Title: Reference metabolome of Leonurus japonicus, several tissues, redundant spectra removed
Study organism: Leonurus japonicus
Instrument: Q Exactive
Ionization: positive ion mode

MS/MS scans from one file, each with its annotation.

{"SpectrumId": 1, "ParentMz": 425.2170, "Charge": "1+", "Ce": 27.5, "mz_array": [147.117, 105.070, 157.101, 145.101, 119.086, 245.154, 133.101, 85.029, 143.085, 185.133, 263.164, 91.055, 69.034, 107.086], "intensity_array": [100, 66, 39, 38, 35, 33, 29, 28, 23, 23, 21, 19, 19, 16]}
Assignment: Ion formula C22H33O8+; adduct and structure open. Confidence 0.99.
Peak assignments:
263.164: C16H23O3+
245.154: C16H21O2+
185.133: C14H17+
157.101: C12H13+
147.117: C11H15+
145.101: C11H13+
143.085: C11H11+
133.101: C10H13+
119.086: C9H11+
107.086: C8H11+
105.070: C8H9+
91.055: C7H7+
85.029: C4H5O2+
69.034: C4H5O+

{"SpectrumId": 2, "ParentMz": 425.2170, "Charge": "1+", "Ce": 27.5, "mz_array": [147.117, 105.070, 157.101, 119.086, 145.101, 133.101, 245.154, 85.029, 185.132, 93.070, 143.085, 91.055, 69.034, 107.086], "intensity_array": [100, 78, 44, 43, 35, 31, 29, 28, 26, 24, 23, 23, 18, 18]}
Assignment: Ion formula C22H33O8+; adduct and structure open. Confidence 0.99.
Peak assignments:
245.154: C16H21O2+
185.132: C14H17+
157.101: C12H13+
147.117: C11H15+
145.101: C11H13+
143.085: C11H11+
133.101: C10H13+
119.086: C9H11+
107.086: C8H11+
105.070: C8H9+
93.070: C7H9+
91.055: C7H7+
85.029: C4H5O2+
69.034: C4H5O+

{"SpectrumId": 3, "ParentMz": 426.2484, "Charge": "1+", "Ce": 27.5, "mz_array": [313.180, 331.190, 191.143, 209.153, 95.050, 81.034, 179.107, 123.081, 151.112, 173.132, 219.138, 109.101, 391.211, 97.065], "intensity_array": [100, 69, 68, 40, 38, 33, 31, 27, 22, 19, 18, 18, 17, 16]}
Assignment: Ion C22H36NO7+, likely [M+NH4]+ of C22H32O7; structure open. Class: Prenol lipids. Confidence 0.97.
Peak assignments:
391.211: C22H31O6+
331.190: C20H27O4+
313.180: C20H25O3+
219.138: C14H19O2+
209.153: C13H21O2+
191.143: C13H19O+
179.107: C11H15O2+
173.132: C13H17+
151.112: C10H15O+
123.081: C8H11O+
109.101: C8H13+
97.065: C6H9O+
95.050: C6H7O+
81.034: C5H5O+

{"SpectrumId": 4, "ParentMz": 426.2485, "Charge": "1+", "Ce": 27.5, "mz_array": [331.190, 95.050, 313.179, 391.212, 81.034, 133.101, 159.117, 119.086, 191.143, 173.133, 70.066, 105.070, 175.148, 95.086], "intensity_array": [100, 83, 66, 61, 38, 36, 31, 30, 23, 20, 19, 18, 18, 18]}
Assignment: Ion C22H36NO7+, likely [M+NH4]+ of C22H32O7; structure open. Confidence 0.98.
Peak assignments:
391.212: C22H31O6+
331.190: C20H27O4+
313.179: C20H25O3+
191.143: C13H19O+
175.148: C13H19+
173.133: C13H17+
159.117: C12H15+
133.101: C10H13+
119.086: C9H11+
105.070: C8H9+
95.086: C7H11+
95.050: C6H7O+
81.034: C5H5O+

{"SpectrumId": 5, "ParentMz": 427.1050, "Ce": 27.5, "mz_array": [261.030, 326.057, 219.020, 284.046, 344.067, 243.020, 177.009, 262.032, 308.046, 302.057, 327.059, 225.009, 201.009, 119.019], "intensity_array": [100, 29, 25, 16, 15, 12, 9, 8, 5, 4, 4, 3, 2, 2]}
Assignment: Not annotated.

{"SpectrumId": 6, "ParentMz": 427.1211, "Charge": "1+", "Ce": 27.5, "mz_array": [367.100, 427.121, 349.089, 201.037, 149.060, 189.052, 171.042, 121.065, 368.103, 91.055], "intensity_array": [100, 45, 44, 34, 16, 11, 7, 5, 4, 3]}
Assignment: Ion C17H24NaO11+, likely [M+Na]+ of C17H24O11; structure open. Class: Prenol lipids. Confidence 0.98.
Possible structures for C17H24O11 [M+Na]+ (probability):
20% CC(=O)OC1(C)CC(O)C2(O)C=COC(OC3OC(CO)C(O)C(O)C3=O)C12 (in silico)
80% other
Peak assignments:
427.121: C17H24NaO11+ precursor
367.100: C15H20NaO9+
349.089: C15H18NaO8+
201.037: C6H10NaO6+
189.052: C9H10NaO3+
171.042: C9H8NaO2+
149.060: C9H9O2+
121.065: C8H9O+

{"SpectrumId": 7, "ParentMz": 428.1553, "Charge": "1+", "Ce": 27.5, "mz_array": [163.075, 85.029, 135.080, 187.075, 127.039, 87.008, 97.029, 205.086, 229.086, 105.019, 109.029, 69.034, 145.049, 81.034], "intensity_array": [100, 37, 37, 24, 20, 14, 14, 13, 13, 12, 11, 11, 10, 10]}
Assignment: Ion C19H26NO10+, likely [M+NH4]+ of C19H22O10; structure open. Confidence 0.99.
Peak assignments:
229.086: C14H13O3+
205.086: C12H13O3+
187.075: C12H11O2+
163.075: C10H11O2+
145.049: C6H9O4+
135.080: C9H11O+
127.039: C6H7O3+
109.029: C6H5O2+
105.019: C3H5O4+
97.029: C5H5O2+
87.008: C3H3O3+
85.029: C4H5O2+
81.034: C5H5O+
69.034: C4H5O+

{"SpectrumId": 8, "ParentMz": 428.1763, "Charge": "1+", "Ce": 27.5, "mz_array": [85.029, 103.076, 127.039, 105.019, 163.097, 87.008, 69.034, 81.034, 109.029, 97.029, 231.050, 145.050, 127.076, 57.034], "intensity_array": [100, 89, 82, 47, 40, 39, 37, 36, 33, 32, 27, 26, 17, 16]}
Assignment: Ion C16H30NO12+, likely [M+NH4]+ of C16H26O12; structure open. Confidence 0.98.
Peak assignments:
231.050: C9H11O7+
163.097: C7H15O4+
145.050: C6H9O4+
127.076: C7H11O2+
127.039: C6H7O3+
109.029: C6H5O2+
105.019: C3H5O4+
103.076: C5H11O2+
97.029: C5H5O2+
87.008: C3H3O3+
85.029: C4H5O2+
81.034: C5H5O+
69.034: C4H5O+
57.034: C3H5O+

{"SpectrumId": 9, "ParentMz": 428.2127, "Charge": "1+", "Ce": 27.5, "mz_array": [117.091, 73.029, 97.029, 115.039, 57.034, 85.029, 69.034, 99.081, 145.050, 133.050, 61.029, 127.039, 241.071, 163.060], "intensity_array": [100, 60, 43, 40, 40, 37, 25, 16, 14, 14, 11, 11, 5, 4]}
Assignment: Ion C17H34NO11+, likely [M+NH4]+ of C17H30O11; structure open. Confidence 0.95.
Peak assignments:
163.060: C6H11O5+
145.050: C6H9O4+
133.050: C5H9O4+
127.039: C6H7O3+
117.091: C6H13O2+
115.039: C5H7O3+
99.081: C6H11O+
97.029: C5H5O2+
85.029: C4H5O2+
73.029: C3H5O2+
69.034: C4H5O+
61.029: C2H5O2+
57.034: C3H5O+

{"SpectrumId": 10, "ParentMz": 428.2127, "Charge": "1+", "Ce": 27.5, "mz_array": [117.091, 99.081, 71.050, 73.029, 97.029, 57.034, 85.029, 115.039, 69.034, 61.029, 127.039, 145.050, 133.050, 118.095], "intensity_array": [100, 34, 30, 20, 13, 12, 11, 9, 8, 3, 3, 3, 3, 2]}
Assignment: Ion C17H34NO11+, likely [M+NH4]+ of C17H30O11; structure open. Confidence 0.97.
Peak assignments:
117.091: C6H13O2+
115.039: C5H7O3+
99.081: C6H11O+
97.029: C5H5O2+
85.029: C4H5O2+
73.029: C3H5O2+
71.050: C4H7O+
69.034: C4H5O+
57.034: C3H5O+

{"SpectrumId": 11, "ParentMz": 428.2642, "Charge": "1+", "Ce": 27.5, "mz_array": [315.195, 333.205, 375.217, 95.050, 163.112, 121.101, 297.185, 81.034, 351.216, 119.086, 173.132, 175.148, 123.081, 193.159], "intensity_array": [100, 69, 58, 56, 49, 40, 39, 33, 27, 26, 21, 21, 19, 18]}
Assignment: Ion C22H38NO7+, likely [M+NH4]+ of C22H34O7; structure open. Class: Prenol lipids. Confidence 0.98.
Peak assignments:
375.217: C22H31O5+
351.216: C20H31O5+
333.205: C20H29O4+
315.195: C20H27O3+
297.185: C20H25O2+
193.159: C13H21O+
175.148: C13H19+
173.132: C13H17+
163.112: C11H15O+
123.081: C8H11O+
121.101: C9H13+
119.086: C9H11+
95.050: C6H7O+
81.034: C5H5O+

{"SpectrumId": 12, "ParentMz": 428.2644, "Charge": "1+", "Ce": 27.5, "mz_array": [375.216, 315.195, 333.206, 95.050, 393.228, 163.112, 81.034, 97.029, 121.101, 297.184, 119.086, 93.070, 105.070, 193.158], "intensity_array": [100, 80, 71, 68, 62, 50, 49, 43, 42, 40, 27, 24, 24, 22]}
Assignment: Ion C22H38NO7+, likely [M+NH4]+ of C22H34O7; structure open. Class: Prenol lipids. Confidence 0.97.
Peak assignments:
393.228: C22H33O6+
375.216: C22H31O5+
333.206: C20H29O4+
315.195: C20H27O3+
193.158: C13H21O+
163.112: C11H15O+
121.101: C9H13+
119.086: C9H11+
105.070: C8H9+
97.029: C5H5O2+
95.050: C6H7O+
93.070: C7H9+
81.034: C5H5O+

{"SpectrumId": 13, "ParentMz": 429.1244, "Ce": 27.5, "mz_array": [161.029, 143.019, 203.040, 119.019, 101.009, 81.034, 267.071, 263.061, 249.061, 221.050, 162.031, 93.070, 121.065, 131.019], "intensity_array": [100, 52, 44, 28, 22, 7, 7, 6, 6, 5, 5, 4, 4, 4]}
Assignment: Not annotated.

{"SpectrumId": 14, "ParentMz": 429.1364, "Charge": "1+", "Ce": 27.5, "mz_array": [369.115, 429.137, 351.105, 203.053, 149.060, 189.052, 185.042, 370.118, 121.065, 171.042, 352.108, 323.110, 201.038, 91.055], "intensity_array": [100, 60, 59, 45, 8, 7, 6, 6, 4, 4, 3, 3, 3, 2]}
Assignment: Level 2: 8-O-acetylharpagide | C17H26O11 | [M+Na]+ | CC(=O)OC1(C)CC(O)C2(O)C=COC(OC3OC(CO)C(O)C(O)C3O)C12 Stereochemistry is not determined. (Lipids and lipid-like molecules / Prenol lipids).
Peak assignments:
429.137: C17H26NaO11+ precursor
369.115: C15H22NaO9+
351.105: C15H20NaO8+
203.053: C6H12NaO6+
189.052: C9H10NaO3+
185.042: C6H10NaO5+
149.060: C9H9O2+

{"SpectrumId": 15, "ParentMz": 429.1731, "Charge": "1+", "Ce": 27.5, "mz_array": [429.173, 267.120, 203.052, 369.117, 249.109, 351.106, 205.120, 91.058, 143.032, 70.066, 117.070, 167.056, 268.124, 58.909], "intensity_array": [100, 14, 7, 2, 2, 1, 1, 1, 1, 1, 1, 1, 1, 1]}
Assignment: Ion C18H30NaO10+, likely [M+Na]+ of C18H30O10; structure open. Confidence 0.95.
Peak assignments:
429.173: C18H30NaO10+ precursor
369.117: C15H22NaO9+
267.120: C12H20NaO5+
249.109: C12H18NaO4+
205.120: C11H18NaO2+
203.052: C6H12NaO6+
143.032: C4H8NaO4+
117.070: C9H9+

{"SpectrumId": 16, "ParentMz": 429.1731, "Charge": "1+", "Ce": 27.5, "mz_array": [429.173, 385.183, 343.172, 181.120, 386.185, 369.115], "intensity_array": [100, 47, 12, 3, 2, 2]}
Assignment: Ion C18H30NaO10+, likely [M+Na]+ of C18H30O10; structure open. Confidence 0.94.
Peak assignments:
429.173: C18H30NaO10+ precursor
385.183: C17H30NaO8+
343.172: C15H28NaO7+
181.120: C9H18NaO2+

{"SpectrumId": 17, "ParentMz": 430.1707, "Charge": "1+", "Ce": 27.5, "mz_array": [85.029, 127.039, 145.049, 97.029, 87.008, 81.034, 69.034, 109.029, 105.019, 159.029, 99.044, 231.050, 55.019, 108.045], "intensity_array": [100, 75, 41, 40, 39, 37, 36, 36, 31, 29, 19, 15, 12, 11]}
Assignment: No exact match. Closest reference: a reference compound, Cc1cc(OC2OC(COC(=O)CC(=O)O)C(O)C(O)C2O)c(C(C)C)cc1O ([M+NH4]+ 432.1864), shifted by -2.0157 (-H2). Formula C19H24O10, [M+NH4]+.
Peak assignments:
231.050: C9H11O7+
159.029: C6H7O5+
145.049: C6H9O4+
127.039: C6H7O3+
109.029: C6H5O2+
108.045: C6H6NO+
105.019: C3H5O4+
99.044: C5H7O2+
97.029: C5H5O2+
87.008: C3H3O3+
85.029: C4H5O2+
81.034: C5H5O+
69.034: C4H5O+
55.019: C3H3O+

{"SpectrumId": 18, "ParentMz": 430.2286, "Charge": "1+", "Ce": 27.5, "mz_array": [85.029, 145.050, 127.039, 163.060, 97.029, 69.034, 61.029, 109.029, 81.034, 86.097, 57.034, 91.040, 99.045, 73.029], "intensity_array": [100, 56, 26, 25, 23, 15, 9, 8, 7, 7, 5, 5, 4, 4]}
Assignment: Ion C17H36NO11+, likely [M+NH4]+ of C17H32O11; structure open. Class: Fatty Acyls. Confidence 0.92.
Possible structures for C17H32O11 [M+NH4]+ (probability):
6% CCCCCOC1OC(CO)C(OC2OC(CO)C(O)C(O)C2O)C(O)C1O
4% CCCC(C)OC1OC(COC2OC(CO)C(O)C(O)C2O)C(O)C(O)C1O
3% Isopentyl gentiobioside, CC(C)CCOC1OC(COC2OC(CO)C(O)C(O)C2O)C(O)C(O)C1O
87% other
Peak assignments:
163.060: C6H11O5+
145.050: C6H9O4+
127.039: C6H7O3+
109.029: C6H5O2+
99.045: C5H7O2+
97.029: C5H5O2+
91.040: C3H7O3+
85.029: C4H5O2+
81.034: C5H5O+
69.034: C4H5O+
61.029: C2H5O2+
57.034: C3H5O+

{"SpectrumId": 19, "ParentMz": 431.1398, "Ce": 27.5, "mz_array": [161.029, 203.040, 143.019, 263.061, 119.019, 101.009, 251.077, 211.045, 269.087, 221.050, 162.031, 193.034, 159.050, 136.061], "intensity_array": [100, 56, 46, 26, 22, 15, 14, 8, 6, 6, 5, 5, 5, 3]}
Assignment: Unknown.

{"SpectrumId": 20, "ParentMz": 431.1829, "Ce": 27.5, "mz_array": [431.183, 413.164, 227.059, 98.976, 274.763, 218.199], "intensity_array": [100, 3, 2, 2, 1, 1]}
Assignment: Unknown.
